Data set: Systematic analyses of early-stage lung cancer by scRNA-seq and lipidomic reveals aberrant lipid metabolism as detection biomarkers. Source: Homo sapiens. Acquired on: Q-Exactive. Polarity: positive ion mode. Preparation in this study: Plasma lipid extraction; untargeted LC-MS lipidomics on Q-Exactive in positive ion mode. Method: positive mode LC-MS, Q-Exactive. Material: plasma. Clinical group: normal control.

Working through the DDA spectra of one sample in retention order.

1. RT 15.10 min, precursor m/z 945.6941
945.6956 [1.00] "precursor"; 105.0707 [0.08] "C8H9+"; 95.0862 [0.10] "C7H11+"; 93.0708 [0.07] "C7H9+"; 91.9317 [0.06]; 91.0550 [0.09] "C7H7+"; 88.1129 [0.09]; 81.0707 [0.12] "C6H9+"; 79.0551 [0.06] "C6H7+"; 67.0552 [0.11] "C5H7+"
Result: Best ion formula, uncertain: C61H94NaO6+.

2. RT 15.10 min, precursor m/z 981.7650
615.4802 [0.54]; 399.3659 [0.37] "C28H47O+"; 367.3357 [0.36]; 133.1016 [0.36] "C10H13+"; 109.1019 [0.64] "C8H13+"; 95.0863 [1.00] "C7H11+"; 88.1131 [0.69] "C5H14N+"; 83.0864 [0.43] "C6H11+"; 81.0708 [0.87] "C6H9+"; 69.0707 [0.40] "C5H9+"
Result: Composition C63H101N2O6+; not identified further. This ion alone may not settle the call. Confidence 0.91.

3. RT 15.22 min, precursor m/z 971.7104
971.7120 [1.00] "precursor"; 131.0863 [0.05] "C10H11+"; 105.0706 [0.05] "C8H9+"; 102.1284 [0.07]; 95.0863 [0.13] "C7H11+"; 93.0707 [0.08] "C7H9+"; 91.0550 [0.13] "C7H7+"; 88.1128 [0.06]; 81.0708 [0.14] "C6H9+"; 79.0551 [0.11] "C6H7+"
Result: Best ion formula, uncertain: C63H96NaO6+.
